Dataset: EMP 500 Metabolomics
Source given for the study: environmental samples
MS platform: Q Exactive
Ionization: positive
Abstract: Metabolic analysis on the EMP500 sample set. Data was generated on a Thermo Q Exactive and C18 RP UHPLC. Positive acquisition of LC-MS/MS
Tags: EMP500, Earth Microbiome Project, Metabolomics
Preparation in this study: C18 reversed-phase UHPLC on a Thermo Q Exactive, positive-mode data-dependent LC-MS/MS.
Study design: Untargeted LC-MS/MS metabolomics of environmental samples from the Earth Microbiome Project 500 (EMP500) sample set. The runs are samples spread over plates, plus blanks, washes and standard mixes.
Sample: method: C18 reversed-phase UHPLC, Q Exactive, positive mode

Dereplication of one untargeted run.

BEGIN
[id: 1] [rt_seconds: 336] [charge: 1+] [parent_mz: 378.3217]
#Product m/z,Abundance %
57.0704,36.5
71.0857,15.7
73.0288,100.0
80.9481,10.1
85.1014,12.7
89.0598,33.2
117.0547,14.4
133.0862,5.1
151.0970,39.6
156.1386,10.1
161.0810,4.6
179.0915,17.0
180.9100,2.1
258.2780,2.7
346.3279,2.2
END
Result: The ion is C20H44NO5+.
Annotated peaks: 57.0704 = C4H9+ | 71.0857 = C5H11+ | 73.0288 = C3H5O2+ | 85.1014 = C6H13+ | 117.0547 = C5H9O3+ | 151.0970 = C6H15O4+ | 156.1386 = C9H18NO+ | 161.0810 = C7H13O4+ | 179.0915 = C7H15O5+

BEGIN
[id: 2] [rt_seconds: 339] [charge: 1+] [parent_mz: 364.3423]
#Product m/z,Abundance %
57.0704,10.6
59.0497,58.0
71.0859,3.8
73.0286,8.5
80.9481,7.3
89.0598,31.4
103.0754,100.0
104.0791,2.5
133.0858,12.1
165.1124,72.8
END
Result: C20H46NO4+; most likely C20H42O4 as [M+NH4]+. No structure assigned. Likely class: Organooxygen compounds.
Annotated peaks: 57.0704 = C4H9+ | 59.0497 = C3H7O+ | 73.0286 = C3H5O2+ | 103.0754 = C5H11O2+ | 165.1124 = C7H17O4+
Candidates for C20H42O4 [M+NH4]+, with the chance of each: 0.49 1-[2-[2-(2-methoxyethoxy)ethoxy]ethoxy]tridecane, CCCCCCCCCCCCCOCCOCCOCCOC | 0.04 CCCCCCCCCCCC(C)OCCOCCOCCOC (in silico) | 0.47 something else

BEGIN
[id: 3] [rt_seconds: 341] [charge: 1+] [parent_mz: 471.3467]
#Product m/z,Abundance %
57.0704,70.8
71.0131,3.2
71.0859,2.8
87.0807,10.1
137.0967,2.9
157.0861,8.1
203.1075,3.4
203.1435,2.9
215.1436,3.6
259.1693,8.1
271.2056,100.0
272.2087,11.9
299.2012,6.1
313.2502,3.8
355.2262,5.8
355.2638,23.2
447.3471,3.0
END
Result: The ion is C30H47O4+.
Annotated peaks: 57.0704 = C4H9+ | 87.0807 = C5H11O+ | 157.0861 = C8H13O3+ | 259.1693 = C17H23O2+ | 271.2056 = C19H27O+ | 299.2012 = C20H27O2+ | 355.2262 = C23H31O3+ | 355.2638 = C24H35O2+

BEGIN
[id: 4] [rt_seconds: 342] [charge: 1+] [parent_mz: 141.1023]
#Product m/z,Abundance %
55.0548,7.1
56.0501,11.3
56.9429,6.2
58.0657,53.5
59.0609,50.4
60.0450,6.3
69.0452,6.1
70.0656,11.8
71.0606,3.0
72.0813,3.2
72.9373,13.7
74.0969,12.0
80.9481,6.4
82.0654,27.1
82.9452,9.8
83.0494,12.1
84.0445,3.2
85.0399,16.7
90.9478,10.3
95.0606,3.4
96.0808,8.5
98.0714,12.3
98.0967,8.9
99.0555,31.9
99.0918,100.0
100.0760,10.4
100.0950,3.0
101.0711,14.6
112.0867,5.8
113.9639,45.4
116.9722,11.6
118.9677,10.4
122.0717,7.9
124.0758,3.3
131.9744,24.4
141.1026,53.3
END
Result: C7H13N2O+; most likely C7H12N2O as [M+H]+. No structure assigned.
Annotated peaks: 55.0548 = C4H7+ (C3H6N2O lost) | 56.0501 = C3H6N+ (C4H7NO lost) | 58.0657 = C3H8N+ (C4H5NO lost) | 59.0609 = C2H7N2+ (C5H6O lost) | 60.0450 = C2H6NO+ (C5H7N lost) | 69.0452 = C3H5N2+ (C4H8O lost) | 70.0656 = C4H8N+ (C3H5NO lost) | 74.0969 = C4H12N+ (C3HNO lost) | 82.0654 = C5H8N+ (C2H5NO lost) | 83.0494 = C5H7O+ (C2H6N2 lost) | 85.0399 = C3H5N2O+ (C4H8 lost) | 96.0808 = C6H10N+ (CH3NO lost) | 98.0967 = C6H12N+ (HNCO lost) | 99.0555 = C4H7N2O+ (C3H6 lost) | 99.0918 = C5H11N2+ (C2H2O lost) | 100.0760 = C5H10NO+ (C2H3N lost) | 101.0711 = C4H9N2O+ (C3H4 lost) | 141.1026 = C7H13N2O+ (precursor)

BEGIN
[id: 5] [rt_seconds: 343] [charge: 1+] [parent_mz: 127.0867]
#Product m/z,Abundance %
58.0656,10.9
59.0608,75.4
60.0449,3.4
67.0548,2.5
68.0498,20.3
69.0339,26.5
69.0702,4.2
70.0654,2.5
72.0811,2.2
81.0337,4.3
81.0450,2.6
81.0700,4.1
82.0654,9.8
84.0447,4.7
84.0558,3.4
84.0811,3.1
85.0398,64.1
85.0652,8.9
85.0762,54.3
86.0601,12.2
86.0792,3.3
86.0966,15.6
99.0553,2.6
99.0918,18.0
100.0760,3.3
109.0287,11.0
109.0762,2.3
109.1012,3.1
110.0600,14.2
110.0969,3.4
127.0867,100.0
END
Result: The ion is C6H11N2O+.
Annotated peaks: 58.0656 = C3H8N+ (C3H3NO lost) | 59.0608 = C2H7N2+ (C4H4O lost) | 60.0449 = C2H6NO+ (C4H5N lost) | 68.0498 = C4H6N+ (C2H5NO lost) | 69.0339 = C4H5O+ (C2H6N2 lost) | 69.0702 = C5H9+ (CH2N2O lost) | 81.0337 = C5H5O+ (CH6N2 lost) | 82.0654 = C5H8N+ (CH3NO lost) | 84.0447 = C4H6NO+ (C2H5N lost) | 84.0811 = C5H10N+ (HNCO lost) | 85.0398 = C3H5N2O+ (C3H6 lost) | 85.0652 = C5H9O+ (CH2N2 lost) | 85.0762 = C4H9N2+ (C2H2O lost) | 86.0601 = C4H8NO+ (C2H3N lost) | 99.0918 = C5H11N2+ (CO lost) | 100.0760 = C5H10NO+ (HCN lost) | 110.0600 = C6H8NO+ (NH3 lost) | 127.0867 = C6H11N2O+ (precursor)

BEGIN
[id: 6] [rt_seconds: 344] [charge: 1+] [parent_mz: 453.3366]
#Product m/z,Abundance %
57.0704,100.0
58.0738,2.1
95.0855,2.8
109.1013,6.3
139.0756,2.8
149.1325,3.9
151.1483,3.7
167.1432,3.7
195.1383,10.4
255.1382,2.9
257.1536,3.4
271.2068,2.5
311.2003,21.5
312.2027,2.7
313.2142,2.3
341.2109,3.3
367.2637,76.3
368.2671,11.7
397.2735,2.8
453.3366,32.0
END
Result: The ion is C30H45O3+.
Annotated peaks: 57.0704 = C4H9+ | 109.1013 = C8H13+ | 195.1383 = C12H19O2+ | 311.2003 = C21H27O2+ | 367.2637 = C25H35O2+ (C5H10O lost) | 453.3366 = C30H45O3+ (precursor)

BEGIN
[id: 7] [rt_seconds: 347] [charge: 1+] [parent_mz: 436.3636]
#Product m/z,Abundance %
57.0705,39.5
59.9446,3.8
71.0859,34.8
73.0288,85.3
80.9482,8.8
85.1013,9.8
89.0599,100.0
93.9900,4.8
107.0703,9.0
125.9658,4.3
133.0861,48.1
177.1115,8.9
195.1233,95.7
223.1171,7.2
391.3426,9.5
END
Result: C23H50NO6+; most likely C23H46O6 as [M+NH4]+. No structure assigned. Likely class: Carboxylic acids and derivatives.
Annotated peaks: 57.0705 = C4H9+ | 71.0859 = C5H11+ | 73.0288 = C3H5O2+ | 85.1013 = C6H13+ | 107.0703 = C4H11O3+ | 195.1233 = C8H19O5+ | 223.1171 = C9H19O6+ | 391.3426 = C22H47O5+ (CH3NO lost)
Candidates for C23H46O6 [M+NH4]+, with the chance of each: 0.21 CCCCCCCCCCCCCCOCCOCCOCCOCCOC=O (in silico) | 0.79 something else

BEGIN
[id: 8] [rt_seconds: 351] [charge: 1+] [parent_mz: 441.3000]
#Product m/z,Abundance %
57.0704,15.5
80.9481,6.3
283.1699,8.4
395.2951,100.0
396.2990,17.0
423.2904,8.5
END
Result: C28H41O4+; most likely C28H40O4 as [M+H]+. No structure assigned. Likely class: Benzene and substituted derivatives.
Annotated peaks: 57.0704 = C4H9+ | 283.1699 = C19H23O2+ | 395.2951 = C27H39O2+ (CH2O2 lost) | 423.2904 = C28H39O3+ (H2O lost)
Candidates for C28H40O4 [M+H]+, with the chance of each: 0.11 CC(C)(C)c1cc(-c2cc(C(C)(C)C)c(O)c(C(C)(C)C(=O)O)c2)cc(C(C)(C)C)c1O (in silico) | 0.89 something else

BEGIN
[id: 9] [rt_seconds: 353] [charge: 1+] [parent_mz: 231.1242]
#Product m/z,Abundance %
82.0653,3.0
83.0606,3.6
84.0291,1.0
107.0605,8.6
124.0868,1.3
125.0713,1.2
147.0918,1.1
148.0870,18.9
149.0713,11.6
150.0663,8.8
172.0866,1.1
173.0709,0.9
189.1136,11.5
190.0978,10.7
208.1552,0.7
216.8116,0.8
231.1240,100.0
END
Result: The ion is C12H15N4O+.
Annotated peaks: 82.0653 = C5H8N+ | 83.0606 = C4H7N2+ | 107.0605 = C6H7N2+ | 124.0868 = C6H10N3+ | 125.0713 = C6H9N2O+ | 147.0918 = C9H11N2+ (C3H4N2O lost) | 148.0870 = C8H10N3+ (C4H5NO lost) | 149.0713 = C8H9N2O+ (C4H6N2 lost) | 150.0663 = C7H8N3O+ (C5H7N lost) | 172.0866 = C10H10N3+ (C2H5NO lost) | 173.0709 = C10H9N2O+ (C2H6N2 lost) | 189.1136 = C10H13N4+ (C2H2O lost) | 190.0978 = C10H12N3O+ (C2H3N lost) | 231.1240 = C12H15N4O+ (precursor)

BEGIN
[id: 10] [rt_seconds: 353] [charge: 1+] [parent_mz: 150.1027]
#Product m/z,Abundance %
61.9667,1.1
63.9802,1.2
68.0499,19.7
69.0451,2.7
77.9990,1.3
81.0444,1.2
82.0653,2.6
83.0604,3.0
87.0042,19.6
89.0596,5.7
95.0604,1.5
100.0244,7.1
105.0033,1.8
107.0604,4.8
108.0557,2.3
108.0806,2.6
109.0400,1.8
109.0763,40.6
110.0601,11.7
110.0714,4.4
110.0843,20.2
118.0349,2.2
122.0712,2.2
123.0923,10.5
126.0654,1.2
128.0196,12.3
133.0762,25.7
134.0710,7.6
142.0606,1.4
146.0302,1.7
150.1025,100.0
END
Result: The ion is C8H12N3+.
Annotated peaks: 68.0499 = C4H6N+ (C4H6N2 lost) | 69.0451 = C3H5N2+ (C5H7N lost) | 82.0653 = C5H8N+ (C3H4N2 lost) | 83.0604 = C4H7N2+ (C4H5N lost) | 107.0604 = C6H7N2+ (C2H5N lost) | 108.0557 = C5H6N3+ (C3H6 lost) | 108.0806 = C7H10N+ (CH2N2 lost) | 109.0763 = C6H9N2+ (C2H3N lost) | 110.0714 = C5H8N3+ (C3H4 lost) | 122.0712 = C6H8N3+ (C2H4 lost) | 123.0923 = C7H11N2+ (HCN lost) | 133.0762 = C8H9N2+ (NH3 lost) | 134.0710 = C7H8N3+ (CH4 lost) | 150.1025 = C8H12N3+ (precursor)

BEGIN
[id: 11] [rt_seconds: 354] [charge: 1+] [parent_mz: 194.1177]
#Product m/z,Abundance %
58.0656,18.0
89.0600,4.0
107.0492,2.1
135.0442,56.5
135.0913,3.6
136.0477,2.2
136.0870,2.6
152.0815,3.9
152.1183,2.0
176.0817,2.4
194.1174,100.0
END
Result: The ion is C11H16NO2+.
Annotated peaks: 58.0656 = C3H8N+ | 135.0442 = C8H7O2+ (C3H9N lost) | 194.1174 = C11H16NO2+ (precursor)
Candidates for C11H16NO2 [M]+, with the chance of each: 0.41 (4-carboxyphenyl)methyl-trimethylazanium, C[N+](C)(C)Cc1ccc(C(=O)O)cc1 | 0.59 something else

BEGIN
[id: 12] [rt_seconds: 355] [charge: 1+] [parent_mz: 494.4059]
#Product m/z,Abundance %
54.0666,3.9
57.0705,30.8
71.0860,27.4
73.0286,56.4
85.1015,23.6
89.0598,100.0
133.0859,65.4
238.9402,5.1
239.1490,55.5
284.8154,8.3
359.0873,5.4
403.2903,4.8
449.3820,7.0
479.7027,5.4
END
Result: C26H56NO7+; most likely C26H52O7 as [M+NH4]+. No structure assigned. Likely class: Carboxylic acids and derivatives.
Annotated peaks: 57.0705 = C4H9+ | 71.0860 = C5H11+ | 73.0286 = C3H5O2+ | 85.1015 = C6H13+ | 239.1490 = C10H23O6+
Candidates for C26H52O7 [M+NH4]+, with the chance of each: 0.09 CCCCCCCCCCCCCCCOCCOCCOCCOCCOCCOC=O (in silico) | 0.05 CCCCCCCCCCCCCCCC(=O)OCCOCCOCCOCCOCCO | 0.86 something else

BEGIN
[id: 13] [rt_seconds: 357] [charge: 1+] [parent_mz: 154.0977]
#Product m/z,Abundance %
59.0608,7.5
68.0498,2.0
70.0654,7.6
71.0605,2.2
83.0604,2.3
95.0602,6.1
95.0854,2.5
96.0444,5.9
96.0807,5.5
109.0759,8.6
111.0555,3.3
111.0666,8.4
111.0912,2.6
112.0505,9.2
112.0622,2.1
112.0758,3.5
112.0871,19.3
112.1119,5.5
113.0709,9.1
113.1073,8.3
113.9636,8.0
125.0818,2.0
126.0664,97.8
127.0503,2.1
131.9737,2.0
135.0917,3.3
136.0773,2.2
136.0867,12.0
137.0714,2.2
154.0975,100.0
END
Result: C7H12N3O+; most likely C7H11N3O as [M+H]+. No structure assigned.
Annotated peaks: 59.0608 = C2H7N2+ (C5H5NO lost) | 70.0654 = C4H8N+ (C3H4N2O lost) | 95.0602 = C5H7N2+ (C2H5NO lost) | 96.0444 = C5H6NO+ (C2H6N2 lost) | 96.0807 = C6H10N+ (CH2N2O lost) | 109.0759 = C6H9N2+ (CH3NO lost) | 112.0505 = C4H6N3O+ (C3H6 lost) | 112.0871 = C5H10N3+ (C2H2O lost) | 113.0709 = C5H9N2O+ (C2H3N lost) | 126.0664 = C5H8N3O+ (C2H4 lost) | 136.0867 = C7H10N3+ (H2O lost) | 154.0975 = C7H12N3O+ (precursor)
Candidates for C7H11N3O [M+H]+, with the chance of each: 0.23 N-Acetylhistamine, CC(=O)NCCc1c[nH]cn1 | 0.77 something else

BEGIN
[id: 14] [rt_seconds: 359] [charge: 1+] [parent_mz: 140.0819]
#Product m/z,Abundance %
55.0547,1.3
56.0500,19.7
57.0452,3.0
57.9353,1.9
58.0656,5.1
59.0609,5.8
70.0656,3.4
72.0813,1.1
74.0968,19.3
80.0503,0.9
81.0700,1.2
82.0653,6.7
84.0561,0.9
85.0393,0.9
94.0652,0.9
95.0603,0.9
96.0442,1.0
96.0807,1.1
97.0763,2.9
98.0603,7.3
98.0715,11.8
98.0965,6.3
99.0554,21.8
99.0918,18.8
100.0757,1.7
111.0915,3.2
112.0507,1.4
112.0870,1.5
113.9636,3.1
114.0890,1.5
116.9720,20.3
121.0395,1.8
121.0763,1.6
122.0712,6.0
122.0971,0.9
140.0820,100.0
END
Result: The ion is C6H10N3O+.
Annotated peaks: 55.0547 = C4H7+ (C2H3N3O lost) | 56.0500 = C3H6N+ (C3H4N2O lost) | 57.0452 = C2H5N2+ (C4H5NO lost) | 58.0656 = C3H8N+ (C3H2N2O lost) | 59.0609 = C2H7N2+ (C4H3NO lost) | 70.0656 = C4H8N+ (C2H2N2O lost) | 72.0813 = C4H10N+ (C2N2O lost) | 80.0503 = C5H6N+ (CH4N2O lost) | 82.0653 = C5H8N+ (CH2N2O lost) | 95.0603 = C5H7N2+ (CH3NO lost) | 96.0442 = C5H6NO+ (CH4N2 lost) | 97.0763 = C5H9N2+ (HNCO lost) | 98.0603 = C5H8NO+ (CH2N2 lost) | 98.0715 = C4H8N3+ (C2H2O lost) | 99.0554 = C4H7N2O+ (C2H3N lost) | 100.0757 = C5H10NO+ (CN2 lost) | 112.0507 = C4H6N3O+ (C2H4 lost) | 112.0870 = C5H10N3+ (CO lost) | 122.0712 = C6H8N3+ (H2O lost) | 140.0820 = C6H10N3O+ (precursor)

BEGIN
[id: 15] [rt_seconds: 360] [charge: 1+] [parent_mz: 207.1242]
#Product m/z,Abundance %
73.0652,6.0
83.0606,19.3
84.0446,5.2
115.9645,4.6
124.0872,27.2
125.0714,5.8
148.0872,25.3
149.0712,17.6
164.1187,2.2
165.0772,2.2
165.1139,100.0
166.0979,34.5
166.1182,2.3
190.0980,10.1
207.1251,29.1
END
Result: The ion is C10H15N4O+.
Annotated peaks: 73.0652 = C4H9O+ | 83.0606 = C4H7N2+ | 84.0446 = C4H6NO+ | 124.0872 = C6H10N3+ (C4H5NO lost) | 125.0714 = C6H9N2O+ (C4H6N2 lost) | 148.0872 = C8H10N3+ (C2H5NO lost) | 149.0712 = C8H9N2O+ (C2H6N2 lost) | 165.1139 = C8H13N4+ (C2H2O lost) | 166.0979 = C8H12N3O+ (C2H3N lost) | 190.0980 = C10H12N3O+ (NH3 lost) | 207.1251 = C10H15N4O+ (precursor)

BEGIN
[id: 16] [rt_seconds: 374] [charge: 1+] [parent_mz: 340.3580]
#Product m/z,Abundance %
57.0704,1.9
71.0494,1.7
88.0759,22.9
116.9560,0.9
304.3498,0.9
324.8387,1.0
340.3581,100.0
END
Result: C22H46NO+; most likely C22H45NO as [M+H]+. No structure assigned.
Annotated peaks: 57.0704 = C4H9+ | 71.0494 = C4H7O+ | 88.0759 = C4H10NO+ | 340.3581 = C22H46NO+ (precursor)
Candidates for C22H45NO [M+H]+, with the chance of each: 0.47 N-octadecylbutanamide, CCCCCCCCCCCCCCCCCCNC(=O)CCC | 0.04 2-methyl-N-octadecylpropanamide, CCCCCCCCCCCCCCCCCCNC(=O)C(C)C | 0.49 something else

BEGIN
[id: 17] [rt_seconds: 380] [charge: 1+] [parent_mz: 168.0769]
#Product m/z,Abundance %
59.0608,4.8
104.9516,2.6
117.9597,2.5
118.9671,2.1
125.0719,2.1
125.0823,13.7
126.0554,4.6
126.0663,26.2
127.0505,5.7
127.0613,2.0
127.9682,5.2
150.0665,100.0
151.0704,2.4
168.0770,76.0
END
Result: C7H10N3O2+; most likely C7H9N3O2 as [M+H]+. No structure assigned.
Annotated peaks: 59.0608 = C2H7N2+ | 126.0554 = C6H8NO2+ (CH2N2 lost) | 126.0663 = C5H8N3O+ (C2H2O lost) | 127.0505 = C5H7N2O2+ (C2H3N lost) | 150.0665 = C7H8N3O+ (H2O lost) | 168.0770 = C7H10N3O2+ (precursor)
Candidates for C7H9N3O2 [M+H]+, with the chance of each: 0.06 N-(6-methoxypyrimidin-4-yl)acetamide, COc1cc(NC(C)=O)ncn1 | 0.04 CC(=O)c1c(N)nc(C)[nH]c1=O (in silico) | 0.03 N-(2-methyl-6-oxo-1H-pyrimidin-4-yl)acetamide, CC(=O)Nc1cc(=O)[nH]c(C)n1 (in silico) | 0.87 something else

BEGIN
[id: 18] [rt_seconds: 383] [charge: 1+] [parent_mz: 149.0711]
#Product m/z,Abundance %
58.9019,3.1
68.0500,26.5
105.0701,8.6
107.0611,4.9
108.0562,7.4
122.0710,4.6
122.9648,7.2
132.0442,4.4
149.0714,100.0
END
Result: The ion is C8H9N2O+.
Annotated peaks: 68.0500 = C4H6N+ (C4H3NO lost) | 107.0611 = C6H7N2+ (C2H2O lost) | 108.0562 = C7H8O+• | 132.0442 = C8H6NO+ (NH3 lost) | 149.0714 = C8H9N2O+ (precursor)
